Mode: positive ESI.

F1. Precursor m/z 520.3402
104.107  0.274 = C5H14NO+
172.968  0.049
184.074  0.723
185.073  0.092
219.103  0.041
258.107  0.048
299.178  0.043 = C16H28O3P+
337.196  0.046
337.281  0.036
403.128  0.035
418.102  0.048
447.058  0.051
462.908  0.038
480.998  0.049
489.567  0.039
500.604  0.052
502.335  0.143
520.340  1.000 = precursor
ID: Fragments are those of a lysophosphatidylcholine. Mass fits LPC 18:2, C26H50NO7P, as [M+H]+. It comes off at 4.3 min.

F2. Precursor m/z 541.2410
75.047  0.008
96.090  0.008
175.080  0.009
181.010  0.017
199.022  0.095 = C6H8NaO6+
297.216  0.009
325.213  0.023 = C20H30NaO2+
337.179  0.017
343.223  0.016
347.199  0.053
348.205  0.014
365.208  0.524 = C22H30NaO3+
366.209  0.114
367.212  0.024
381.168  0.013
399.184  0.025
522.670  0.011
541.240  1.000 = precursor
ID: Likely formula C28H38O9 ([M+Na]+, ion C28H38NaO9+). (p = 0.95). It comes off at 4.3 min.

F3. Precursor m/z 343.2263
81.070  0.373 = C6H9+
95.086  0.319 = C7H11+
109.101  0.452 = C8H13+
123.116  0.204 = C9H15+
133.028  0.177 = C8H5O2+
133.065  0.123 = C9H9O+
135.116  0.095 = C10H15+
137.132  0.148 = C10H17+
145.064  0.075 = C10H9O+
147.080  0.096 = C10H11O+
151.037  0.593
152.042  0.084
161.059  0.101 = C10H9O2+
161.133  0.072 = C12H17+
307.207  0.138
325.215  0.923 = C22H29O2+ loss of H2O
326.221  0.206
343.228  1.000 = precursor
ID: C=CCC=CCC=CCCCCCCCc1cccc(O)c1C(=O)O or a close isomer (C22H30O3, [M+H]+). (p = 0.91). It comes off at 4.3 min.
Chance of each structure for C22H30O3 [M+H]+: C=CCC=CCC=CCCCCCCCc1cccc(O)c1C(=O)O, p=0.91; none of these, p=0.09

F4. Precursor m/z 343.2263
81.071  0.328
95.086  0.434 = C7H11+
109.100  0.661 = C8H13+
133.028  0.216 = C8H5O2+
133.062  0.142
137.132  0.111
147.080  0.251 = C10H11O+
151.038  0.764 = C8H7O3+
161.060  0.176
173.058  0.169
175.074  0.126 = C11H11O2+
191.071  0.112 = C11H11O3+
247.134  0.113
297.222  0.121
307.207  0.192
325.215  0.959 = C22H29O2+ loss of H2O
326.220  0.335
343.225  1.000 = precursor
ID: [M+H]+ of C22H30O3. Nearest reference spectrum 2-Hydroxy-6-[(8Z,11Z)-8,11,14-pentadecatrien-1-yl]benzoic acid, C(CC=CCC=CCC=C)CCCCCc1cccc(O)c1C(=O)O; the fit is partial, so an isomer is as likely. Branching and double-bond position are not determined by this spectrum. It comes off at 4.3 min.

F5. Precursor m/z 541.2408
181.013  0.019
199.021  0.093 = C6H8NaO6+
217.028  0.010
256.241  0.008
278.218  0.010
341.219  0.009
347.199  0.067 = C24H27O2+
348.191  0.009
359.444  0.008
365.208  0.522 = C22H30NaO3+
366.213  0.158
367.217  0.014
381.156  0.008
399.184  0.045
438.192  0.008
456.364  0.012
462.233  0.009
541.242  1.000 = precursor
ID: Likely formula C28H38O9 ([M+Na]+, ion C28H38NaO9+). (p = 0.95). It comes off at 4.3 min.

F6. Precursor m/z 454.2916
80.064  0.026
124.017  0.029
155.013  0.053
173.019  0.043
216.061  0.096
217.067  0.029
281.204  0.028
282.281  0.053
283.274  0.039
313.273  1.000 = C19H37O3+
314.276  0.212
315.278  0.037
377.298  0.028
387.201  0.028
393.244  0.097
436.188  0.032
436.282  0.110 = C21H43NO6P+ loss of H2O
454.291  0.214 = precursor
ID: LPE 16:0, C21H44NO7P, [M+H]+; lysophosphatidylethanolamine by its class-specific fragments. It comes off at 4.3 min.

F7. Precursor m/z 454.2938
216.064  0.078 = C5H15NO6P+
252.835  0.061
282.283  0.099
312.842  0.073
313.198  0.078
313.276  1.000
314.276  0.430
335.187  0.063
340.075  0.063
370.199  0.092 = C15H33NO7P+ loss of C6H12
385.187  0.063
393.178  0.075
393.245  0.160
404.285  0.073
417.294  0.087
418.348  0.080
429.116  0.083
454.288  0.209 = precursor
ID: LPE 16:0, C21H44NO7P, [M+H]+; lysophosphatidylethanolamine by its class-specific fragments. It comes off at 4.4 min.

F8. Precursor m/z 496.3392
86.097  0.023 = C5H12N+
104.108  0.237 = C5H14NO+
105.104  0.019
124.999  0.032 = C2H6O4P+
142.945  0.019
184.073  0.580 = C5H15NO4P+
185.077  0.056
258.103  0.046
277.068  0.018
295.981  0.018
313.275  0.025
435.301  0.018
439.300  0.030
457.262  0.018
478.332  0.097
479.329  0.028
494.794  0.019
496.338  1.000 = precursor
ID: lysophosphatidylcholine; LPC 16:0; C24H50NO7P; [M+H]+. It comes off at 4.4 min.

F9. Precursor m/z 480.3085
142.024  0.024
146.092  0.012
155.012  0.021
198.053  0.025
216.064  0.032
263.241  0.014
265.253  0.039
308.293  0.078 = C20H38NO+
309.294  0.017
339.289  1.000 = C21H39O3+
340.291  0.204
341.287  0.014
419.256  0.066 = C21H40O6P+ loss of C2H7NO
420.260  0.013
462.298  0.209 = C23H45NO6P+ loss of H2O
463.298  0.036
480.309  0.392 = precursor
ID: Lipid: LPE 18:1 (C23H46NO7P, [M+H]+). It comes off at 4.4 min.

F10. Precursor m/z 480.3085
76.977  0.018
121.102  0.018
155.010  0.030
198.050  0.030
216.064  0.062 = C5H15NO6P+
247.242  0.028
265.249  0.055
308.291  0.088
309.301  0.017
339.290  1.000 = C21H39O3+
340.294  0.254
341.296  0.036
342.301  0.019
419.255  0.134 = C21H40O6P+ loss of C2H7NO
420.277  0.018
462.299  0.178 = C23H45NO6P+ loss of H2O
463.306  0.055
480.308  0.452 = precursor
ID: Lipid: LPE 18:1 (C23H46NO7P, [M+H]+). It comes off at 4.4 min.

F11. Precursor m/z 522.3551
97.104  0.047
104.106  0.332 = C5H14NO+
123.117  0.058 = C9H15+
133.029  0.085
151.036  0.287
184.074  0.498 = C5H15NO4P+
191.072  0.088
201.093  0.048
217.130  0.048
327.230  0.227 = C15H36O5P+
339.287  0.091 = C21H39O3+
345.227  0.084
346.243  0.109
421.236  0.065 = C20H38O7P+
463.204  0.049
503.257  0.069
505.373  0.056
522.358  1.000 = precursor
ID: Level 3: LPC 18:1 | C26H52NO7P | [M+H]+. Double-bond position and branching are not determined. It comes off at 4.5 min.

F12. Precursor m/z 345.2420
107.049  0.062 = C7H7O+
133.030  0.329
147.080  0.073 = C10H11O+
151.038  1.000 = C8H7O3+
152.043  0.107
159.046  0.092
163.072  0.081
165.054  0.091 = C9H9O3+
173.060  0.188 = C11H9O2+
191.066  0.098
201.087  0.101
203.109  0.064
263.162  0.064 = C16H23O3+ loss of C6H10
299.236  0.063 = C21H31O+ loss of CH2O2
309.226  0.097
327.229  0.231
328.235  0.133
345.241  0.283 = precursor
ID: Composition C22H33O3+; not identified further. May be an in-source fragment. (p = 0.99). It comes off at 4.5 min.

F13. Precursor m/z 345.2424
133.028  0.195 = C8H5O2+
137.131  0.099
146.073  0.099
147.081  0.106
151.038  1.000 = C8H7O3+
152.039  0.158
159.041  0.172
161.058  0.332 = C10H9O2+
173.060  0.257 = C11H9O2+
175.065  0.101
177.058  0.155
179.070  0.118 = C10H11O3+
191.069  0.167
229.126  0.141
309.230  0.111
327.238  0.626
328.233  0.141
345.238  0.445 = precursor
ID: Composition C22H33O3+; not identified further. May be an in-source fragment. (p = 0.98). It comes off at 4.5 min.

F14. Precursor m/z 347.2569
95.017  0.037
133.028  0.186 = C8H5O2+
135.044  0.049 = C8H7O2+
147.080  0.064 = C10H11O+
151.039  1.000 = C8H7O3+
157.064  0.033
161.058  0.159
161.096  0.044 = C11H13O+
175.072  0.117
175.105  0.036
187.114  0.032
189.091  0.061 = C12H13O2+
259.172  0.040
309.989  0.035
329.245  0.373 = C22H33O2+ loss of H2O
330.256  0.098
331.250  0.055
347.255  0.568 = precursor
ID: Tentative: Ginkgolic acid (C22H34O3, [M+H]+), CCCCCCC=CCCCCCCCc1cccc(O)c1C(=O)O, or a close isomer. Branching and double-bond position are not determined by this spectrum. It comes off at 4.7 min.

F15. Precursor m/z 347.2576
107.049  0.034
133.027  0.275 = C8H5O2+
133.063  0.053
147.044  0.025
147.080  0.187 = C10H11O+
151.039  1.000 = C8H7O3+
152.041  0.028
161.059  0.256 = C10H9O2+
165.054  0.026
175.076  0.149 = C11H11O2+
179.068  0.064
185.094  0.033
273.188  0.027
311.235  0.062 = C22H31O+ loss of 2 H2O
328.714  0.024
329.247  0.358 = C22H33O2+ loss of H2O
330.254  0.102
347.259  0.606 = precursor
ID: Composition C22H35O3+; not identified further. May be an in-source fragment. (p = 1.00). It comes off at 4.7 min.

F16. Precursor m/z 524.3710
104.108  0.201
133.028  0.052 = C8H5O2+
151.037  0.233
184.072  0.594 = C5H15NO4P+
258.105  0.040
303.262  0.044
329.251  0.145
330.255  0.054
341.302  0.042
347.257  0.254
421.269  0.037 = C21H42O6P+
425.282  0.036 = C24H42O4P+ loss of C2H13NO3
487.278  0.030
488.263  0.032
505.364  0.029
506.345  0.040
507.368  0.033
524.370  1.000 = precursor
ID: Composition C26H55NO7P+; not identified further. Likely class: Glycerophospholipids. (p = 0.99). It comes off at 4.7 min.

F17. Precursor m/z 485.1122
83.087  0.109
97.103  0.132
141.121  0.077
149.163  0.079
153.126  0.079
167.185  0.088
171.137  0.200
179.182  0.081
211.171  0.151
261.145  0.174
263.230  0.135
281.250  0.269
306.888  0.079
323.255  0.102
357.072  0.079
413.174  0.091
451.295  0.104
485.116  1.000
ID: No annotation. It comes off at 5.1 min.

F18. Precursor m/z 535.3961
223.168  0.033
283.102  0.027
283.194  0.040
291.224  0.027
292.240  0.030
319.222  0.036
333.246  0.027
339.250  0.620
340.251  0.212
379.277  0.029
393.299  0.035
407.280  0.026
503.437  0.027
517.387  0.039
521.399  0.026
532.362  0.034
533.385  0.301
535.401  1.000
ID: No confident match or formula. It comes off at 5.3 min.

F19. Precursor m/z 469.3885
85.029  0.173 = C4H5O2+
97.102  0.082
153.127  0.084 = C10H17O+
169.122  0.084 = C10H17O2+
263.235  0.115
291.231  0.473
292.234  0.110
309.241  0.081 = C19H33O3+
349.345  0.211 = C24H45O+
367.354  0.162 = C24H47O2+
397.345  0.107 = C28H45O+ loss of H8O4
405.374  0.086 = C27H49O2+ loss of CH2O2 + H2O
415.357  1.000 = C28H47O2+ loss of 3 H2O
416.360  0.369
433.368  0.864 = C28H49O3+ loss of 2 H2O
434.373  0.307
435.376  0.080
469.388  0.100 = precursor
ID: Ion formula probably C28H53O5+. (p = 0.74). It comes off at 5.4 min.

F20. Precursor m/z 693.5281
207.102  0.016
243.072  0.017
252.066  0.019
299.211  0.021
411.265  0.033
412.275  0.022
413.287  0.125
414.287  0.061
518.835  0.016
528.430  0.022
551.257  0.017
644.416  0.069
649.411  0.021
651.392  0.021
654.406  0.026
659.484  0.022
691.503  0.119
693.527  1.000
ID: No annotation. It comes off at 5.8 min.

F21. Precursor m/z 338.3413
83.086  0.039 = C6H11+
85.101  0.029 = C6H13+
95.085  0.032 = C7H11+
97.102  0.067 = C7H13+
111.119  0.038
114.093  0.038
121.102  0.033
125.131  0.039
135.117  0.039 = C10H15+
142.121  0.030 = C8H16NO+
153.161  0.033
163.151  0.034
268.264  0.044 = C17H34NO+ loss of C5H10
282.282  0.042
303.305  0.079 = C22H39+ loss of H2O + NH3
321.315  0.189 = C22H41O+ loss of NH3
322.316  0.061
338.342  1.000 = precursor
ID: Likely formula C22H43NO ([M+H]+, ion C22H44NO+). (p = 0.95). It comes off at 5.9 min.

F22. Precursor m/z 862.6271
264.267  0.948 = C18H34N+
265.267  0.104
282.278  0.089 = C18H36NO+
283.283  0.060
490.493  0.066
502.498  0.201 = C34H64NO+
503.520  0.043
504.523  0.039
520.507  1.000 = C34H66NO2+
521.515  0.428
522.520  0.077
538.521  0.164 = C34H68NO3+
539.524  0.048
844.616  0.339 = C46H86NO12+ loss of H2O
845.619  0.185 = C46H87NO12+•
846.623  0.087
859.577  0.038
862.629  0.045 = precursor
ID: C46H87NO13, [M+H]+: Hex2Cer 18:1;O2/16:0 or an isomer (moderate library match). It comes off at 6.1 min.

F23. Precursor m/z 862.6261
252.264  0.044
264.267  0.667 = C18H34N+
265.268  0.119
282.277  0.111 = C18H36NO+
283.281  0.031
490.498  0.055 = C33H64NO+
502.500  0.091 = C34H64NO+
504.519  0.026
520.509  1.000 = C34H66NO2+
521.513  0.359
522.518  0.057
538.520  0.187 = C34H68NO3+
539.523  0.112
682.564  0.038 = C40H76NO7+
844.618  0.336
845.623  0.250 = C46H87NO12+•
846.636  0.050
862.624  0.049 = precursor
ID: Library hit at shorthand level: Hex2Cer 18:1;O2/16:0 | C46H87NO13 | [M+H]+. It comes off at 6.1 min.

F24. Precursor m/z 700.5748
139.149  0.071 = C10H19+
178.950  0.067
236.234  0.135
247.126  0.058
252.266  0.290
264.269  1.000 = C18H34N+
265.271  0.139
282.273  0.072
478.237  0.057
502.503  0.162
503.503  0.067
520.507  0.521 = C34H66NO2+
521.510  0.175
539.557  0.072
545.769  0.062
682.564  0.393 = C40H76NO7+ loss of H2O
683.567  0.382
698.510  0.061
ID: Lipid: HexCer 18:1;O2/16:0 (C40H77NO8, [M+H]+). It comes off at 6.4 min.

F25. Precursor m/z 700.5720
264.268  1.000 = C18H34N+
265.268  0.058
282.281  0.129
377.989  0.050
502.455  0.059
502.513  0.128
503.500  0.067
504.520  0.075
520.507  0.370 = C34H66NO2+
521.513  0.121
522.519  0.081
538.528  0.050
539.519  0.055 = C38H67O+
645.433  0.051
682.564  0.385
683.563  0.324
684.499  0.064
684.583  0.054
ID: Fragments are those of a hexosylceramide. Mass fits HexCer 18:1;O2/16:0, C40H77NO8, as [M+H]+. It comes off at 6.4 min.

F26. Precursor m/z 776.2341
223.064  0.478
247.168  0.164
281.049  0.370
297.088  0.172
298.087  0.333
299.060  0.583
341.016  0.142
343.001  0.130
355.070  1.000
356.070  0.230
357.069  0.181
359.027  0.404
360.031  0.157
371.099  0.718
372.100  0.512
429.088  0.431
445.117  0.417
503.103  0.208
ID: Unassigned. It comes off at 6.4 min.

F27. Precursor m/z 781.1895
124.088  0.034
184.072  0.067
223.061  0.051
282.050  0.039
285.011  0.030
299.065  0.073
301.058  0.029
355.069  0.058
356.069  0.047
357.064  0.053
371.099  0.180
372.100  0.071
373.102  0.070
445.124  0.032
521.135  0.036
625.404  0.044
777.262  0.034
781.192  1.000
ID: Unassigned. It comes off at 6.4 min.

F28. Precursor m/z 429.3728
139.072  0.024
149.095  0.034 = C10H13O+
163.110  0.049
165.090  0.530 = C10H13O2+
166.095  0.035
177.092  0.056
179.103  0.064
191.105  0.083 = C12H15O2+
201.130  0.024
205.123  0.091 = C13H17O2+
206.112  0.023
219.136  0.072
233.154  0.057 = C15H21O2+
289.219  0.050
303.232  0.032 = C20H31O2+
317.246  0.031 = C21H33O2+
411.366  0.033
429.374  1.000 = precursor
ID: Composition C29H49O2+; not identified further. (p = 0.98). It comes off at 6.5 min.

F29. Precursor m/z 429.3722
149.097  0.029
163.111  0.095 = C11H15O+
165.090  0.451 = C10H13O2+
166.093  0.053
175.111  0.026 = C12H15O+
177.090  0.041 = C11H13O2+
191.105  0.043
201.126  0.019 = C14H17O+
205.121  0.052 = C13H17O2+
219.137  0.058 = C14H19O2+
233.152  0.029 = C15H21O2+
247.167  0.018
289.216  0.022 = C19H29O2+
303.229  0.021
317.248  0.022 = C21H33O2+
401.339  0.025 = C27H45O2+ loss of C2H4
411.362  0.025 = C29H47O+ loss of H2O
429.373  1.000 = precursor
ID: Composition C29H49O2+; not identified further. (p = 0.96). It comes off at 6.6 min.

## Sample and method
Organism or sample type: Homo sapiens
MS platform: maXis
Data set: DrugMetabolism
